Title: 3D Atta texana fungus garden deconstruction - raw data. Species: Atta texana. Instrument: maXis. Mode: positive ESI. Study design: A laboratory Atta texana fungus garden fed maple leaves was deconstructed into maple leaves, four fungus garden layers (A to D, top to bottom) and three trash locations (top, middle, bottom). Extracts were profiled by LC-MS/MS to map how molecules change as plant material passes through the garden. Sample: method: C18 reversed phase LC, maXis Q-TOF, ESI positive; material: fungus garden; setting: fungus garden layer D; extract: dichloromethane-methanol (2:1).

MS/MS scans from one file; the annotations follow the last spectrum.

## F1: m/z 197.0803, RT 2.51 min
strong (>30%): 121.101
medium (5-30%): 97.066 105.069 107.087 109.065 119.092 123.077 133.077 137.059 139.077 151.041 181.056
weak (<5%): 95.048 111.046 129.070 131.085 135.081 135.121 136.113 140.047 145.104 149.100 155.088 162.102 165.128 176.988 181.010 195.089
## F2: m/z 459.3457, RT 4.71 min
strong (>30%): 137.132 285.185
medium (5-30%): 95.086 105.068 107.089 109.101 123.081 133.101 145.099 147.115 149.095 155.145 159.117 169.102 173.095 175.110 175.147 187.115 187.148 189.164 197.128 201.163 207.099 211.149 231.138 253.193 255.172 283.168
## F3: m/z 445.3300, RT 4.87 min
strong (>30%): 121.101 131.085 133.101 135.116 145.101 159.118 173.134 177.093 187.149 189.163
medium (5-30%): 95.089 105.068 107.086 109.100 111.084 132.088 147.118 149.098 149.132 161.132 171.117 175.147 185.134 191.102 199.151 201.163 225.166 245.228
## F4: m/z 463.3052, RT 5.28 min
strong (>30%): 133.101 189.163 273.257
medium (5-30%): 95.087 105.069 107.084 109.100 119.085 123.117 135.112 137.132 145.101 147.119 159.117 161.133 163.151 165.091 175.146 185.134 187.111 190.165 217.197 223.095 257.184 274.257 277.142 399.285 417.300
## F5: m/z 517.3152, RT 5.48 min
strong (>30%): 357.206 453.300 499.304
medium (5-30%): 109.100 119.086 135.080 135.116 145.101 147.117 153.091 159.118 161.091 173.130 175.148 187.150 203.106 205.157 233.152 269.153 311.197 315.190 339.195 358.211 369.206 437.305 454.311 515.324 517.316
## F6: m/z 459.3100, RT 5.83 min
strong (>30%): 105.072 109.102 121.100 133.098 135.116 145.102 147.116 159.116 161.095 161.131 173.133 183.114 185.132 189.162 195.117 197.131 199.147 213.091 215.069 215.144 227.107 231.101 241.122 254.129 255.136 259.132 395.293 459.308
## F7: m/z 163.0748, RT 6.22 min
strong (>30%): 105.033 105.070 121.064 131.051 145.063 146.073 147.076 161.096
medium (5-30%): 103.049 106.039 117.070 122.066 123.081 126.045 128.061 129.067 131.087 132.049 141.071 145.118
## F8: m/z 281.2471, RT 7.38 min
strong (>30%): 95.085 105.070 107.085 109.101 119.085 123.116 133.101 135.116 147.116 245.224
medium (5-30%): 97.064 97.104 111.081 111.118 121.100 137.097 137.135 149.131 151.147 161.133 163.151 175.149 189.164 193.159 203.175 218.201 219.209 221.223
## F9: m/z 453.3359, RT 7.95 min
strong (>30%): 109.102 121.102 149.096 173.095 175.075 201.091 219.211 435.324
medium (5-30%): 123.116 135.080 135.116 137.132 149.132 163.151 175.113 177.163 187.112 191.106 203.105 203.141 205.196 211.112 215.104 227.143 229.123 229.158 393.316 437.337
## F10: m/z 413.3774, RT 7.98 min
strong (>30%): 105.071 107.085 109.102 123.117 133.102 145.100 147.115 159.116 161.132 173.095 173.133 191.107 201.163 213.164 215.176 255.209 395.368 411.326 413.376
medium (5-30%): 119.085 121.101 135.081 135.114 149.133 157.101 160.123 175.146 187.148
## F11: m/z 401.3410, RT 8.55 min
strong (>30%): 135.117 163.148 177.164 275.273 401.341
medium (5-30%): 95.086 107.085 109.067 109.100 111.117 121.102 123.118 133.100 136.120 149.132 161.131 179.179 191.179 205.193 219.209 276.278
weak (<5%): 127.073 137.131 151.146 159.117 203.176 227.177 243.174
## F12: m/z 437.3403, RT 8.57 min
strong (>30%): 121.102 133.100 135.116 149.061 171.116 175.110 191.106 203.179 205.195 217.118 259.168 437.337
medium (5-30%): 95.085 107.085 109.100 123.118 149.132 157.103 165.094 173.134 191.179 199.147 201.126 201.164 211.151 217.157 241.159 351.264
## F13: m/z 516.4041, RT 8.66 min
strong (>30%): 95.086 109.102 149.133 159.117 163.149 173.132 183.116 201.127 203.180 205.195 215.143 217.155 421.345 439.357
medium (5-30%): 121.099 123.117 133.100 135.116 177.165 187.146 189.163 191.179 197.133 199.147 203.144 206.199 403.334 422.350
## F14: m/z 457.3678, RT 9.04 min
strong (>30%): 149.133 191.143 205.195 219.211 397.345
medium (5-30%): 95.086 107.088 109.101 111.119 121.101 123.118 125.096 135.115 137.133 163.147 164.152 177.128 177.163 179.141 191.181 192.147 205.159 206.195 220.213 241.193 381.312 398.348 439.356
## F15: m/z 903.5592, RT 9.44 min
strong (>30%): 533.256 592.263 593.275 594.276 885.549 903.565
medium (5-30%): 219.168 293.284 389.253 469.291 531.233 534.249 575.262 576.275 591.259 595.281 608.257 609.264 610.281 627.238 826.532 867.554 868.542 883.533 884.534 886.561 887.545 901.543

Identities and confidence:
F1 (197.0803): Ion formula C10H13O4+; adduct and structure open.
Peak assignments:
137.059: C8H9O2+
109.065: C7H9O+
105.069: C8H9+
95.048: C6H7O+
Possible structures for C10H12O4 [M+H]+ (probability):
34% Cantharidin, CC12C(=O)OC(=O)C1(C)C1CCC2O1
5% 1,4-dimethyl-5,10-dioxatricyclo[5.3.0.04,8]decane-6,9-dione, CC12CCC3(C)OC(=O)C1C3C(=O)O2
4% 1,2-dimethylcyclohexa-3,5-diene-1,2-dicarboxylic acid, CC1(C(=O)O)C=CC=CC1(C)C(=O)O
57% not listed
F2 (459.3457): Ion formula C29H47O4+; adduct and structure open. (p = 0.96).
Peak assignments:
285.185: C19H25O2+
231.138: C15H19O2+
211.149: C16H19+
201.163: C15H21+
189.164: C14H21+
187.148: C14H19+
175.147: C13H19+
169.102: C13H13+
159.117: C12H15+
149.095: C10H13O+
137.132: C10H17+
133.101: C10H13+
109.101: C8H13+
95.086: C7H11+
F3 (445.3300): Ion formula C28H45O4+; adduct and structure open. (p = 0.91).
Peak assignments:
201.163: C15H21+
189.163: C14H21+
187.149: C14H19+
175.147: C13H19+
171.117: C13H15+
161.132: C12H17+
159.118: C12H15+
149.132: C11H17+
147.118: C11H15+
145.101: C11H13+
135.116: C10H15+
133.101: C10H13+
131.085: C10H11+
121.101: C9H13+
109.100: C8H13+
107.086: C8H11+
F4 (463.3052): Ion formula C27H43O6+; adduct and structure open.
Peak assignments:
417.300: C26H41O4+
277.142: C16H21O4+
273.257: C20H33+
223.095: C12H15O4+
189.163: C14H21+
165.091: C10H13O2+
161.133: C12H17+
159.117: C12H15+
145.101: C11H13+
137.132: C10H17+
133.101: C10H13+
123.117: C9H15+
119.085: C9H11+
F5 (517.3152): Ion formula C30H45O7+; adduct and structure open.
Peak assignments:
517.316: precursor
499.304: C30H43O6+
453.300: C29H41O4+
437.305: C29H41O3+
369.206: C23H29O4+
357.206: C22H29O4+
339.195: C22H27O3+
269.153: C18H21O2+
233.152: C15H21O2+
203.106: C13H15O2+
175.148: C13H19+
153.091: C9H13O2+
147.117: C11H15+
145.101: C11H13+
135.116: C10H15+
135.080: C9H11O+
119.086: C9H11+
F6 (459.3100): Ion formula C28H43O5+; adduct and structure open. (p = 0.95).
Peak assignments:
459.308: precursor
395.293: C27H39O2+
259.132: C16H19O3+
254.129: C17H18O2+•
241.122: C16H17O2+
231.101: C14H15O3+
227.107: C15H15O2+
213.091: C14H13O2+
195.117: C15H15+
185.132: C14H17+
173.133: C13H17+
161.131: C12H17+
161.095: C11H13O+
159.116: C12H15+
147.116: C11H15+
145.102: C11H13+
121.100: C9H13+
109.102: C8H13+
Possible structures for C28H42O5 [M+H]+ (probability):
14% Sominone, CC1=C(CO)C(=O)OC(C(C)C2CCC3C4CC=C5CC(O)CC(O)C5(C)C4CCC23C)C1
86% not listed
F7 (163.0748): Ion formula C10H11O2+; adduct and structure open.
Peak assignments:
146.073: C10H10O+•
128.061: C10H8+•
121.064: C8H9O+
117.070: C9H9+
105.070: C8H9+
105.033: C7H5O+
F8 (281.2471): Ion formula C18H33O2+; adduct and structure open. (p = 1.00).
Peak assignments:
219.209: C16H27+
193.159: C13H21O+
151.147: C11H19+
147.116: C11H15+
135.116: C10H15+
133.101: C10H13+
123.116: C9H15+
121.100: C9H13+
119.085: C9H11+
111.081: C7H11O+
109.101: C8H13+
107.085: C8H11+
105.070: C8H9+
97.064: C6H9O+
95.085: C7H11+
F9 (453.3359): C30H45O3+; most likely C30H44O3 as [M+H]+. No structure assigned. (p = 0.93).
Peak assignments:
435.324: C30H43O2+
393.316: C28H41O+
229.158: C16H21O+
229.123: C15H17O2+
227.143: C16H19O+
219.211: C16H27+
211.112: C15H15O+
205.196: C15H25+
201.091: C13H13O2+
191.106: C12H15O2+
187.112: C13H15O+
177.163: C13H21+
175.075: C11H11O2+
173.095: C12H13O+
149.132: C11H17+
149.096: C10H13O+
137.132: C10H17+
135.116: C10H15+
135.080: C9H11O+
123.116: C9H15+
121.102: C9H13+
F10 (413.3774): Ion formula C29H49O+; adduct and structure open.
Peak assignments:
413.376: precursor
395.368: C29H47+
213.164: C16H21+
201.163: C15H21+
187.148: C14H19+
173.133: C13H17+
161.132: C12H17+
159.116: C12H15+
157.101: C12H13+
149.133: C11H17+
145.100: C11H13+
135.081: C9H11O+
133.102: C10H13+
123.117: C9H15+
121.101: C9H13+
119.085: C9H11+
107.085: C8H11+
F11 (401.3410): Ion formula C27H45O2+; adduct and structure open. (p = 0.99).
Peak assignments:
401.341: precursor
275.273: C20H35+
243.174: C17H23O+
191.179: C14H23+
179.179: C13H23+
177.164: C13H21+
163.148: C12H19+
149.132: C11H17+
137.131: C10H17+
135.117: C10H15+
123.118: C9H15+
121.102: C9H13+
111.117: C8H15+
109.100: C8H13+
107.085: C8H11+
95.086: C7H11+
F12 (437.3403): Ion formula C30H45O2+; adduct and structure open.
Peak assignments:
437.337: precursor
259.168: C17H23O2+
241.159: C17H21O+
217.157: C15H21O+
205.195: C15H25+
203.179: C15H23+
201.164: C15H21+
201.126: C14H17O+
199.147: C15H19+
191.179: C14H23+
191.106: C12H15O2+
171.116: C13H15+
149.132: C11H17+
135.116: C10H15+
133.100: C10H13+
121.102: C9H13+
107.085: C8H11+
95.085: C7H11+
F13 (516.4041): C32H54NO4+; most likely C32H50O4 as [M+NH4]+. No structure assigned. (p = 0.96).
Peak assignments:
439.357: C30H47O2+
421.345: C30H45O+
403.334: C30H43+
215.143: C15H19O+
205.195: C15H25+
203.180: C15H23+
203.144: C14H19O+
201.127: C14H17O+
199.147: C15H19+
197.133: C15H17+
191.179: C14H23+
189.163: C14H21+
183.116: C14H15+
177.165: C13H21+
173.132: C13H17+
163.149: C12H19+
159.117: C12H15+
135.116: C10H15+
133.100: C10H13+
123.117: C9H15+
109.102: C8H13+
95.086: C7H11+
F14 (457.3678): Ion formula C30H49O3+; adduct and structure open.
Peak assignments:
439.356: C30H47O2+
397.345: C28H45O+
219.211: C16H27+
205.195: C15H25+
205.159: C14H21O+
191.143: C13H19O+
177.163: C13H21+
177.128: C12H17O+
163.147: C12H19+
149.133: C11H17+
137.133: C10H17+
125.096: C8H13O+
121.101: C9H13+
109.101: C8H13+
95.086: C7H11+
F15 (903.5592): C55H75N4O7+; most likely C55H74N4O7 as [M+H]+. No structure assigned.
Peak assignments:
903.565: precursor
886.561: C55H74N4O6+•
885.549: C55H73N4O6+
826.532: C50H72N3O7+
610.281: C37H40NO7+
593.275: C35H37N4O5+
591.259: C35H35N4O5+
576.275: C37H38NO5+
534.249: C31H36NO7+
533.256: C33H33N4O3+
469.291: C24H41N2O7+
293.284: C20H37O+
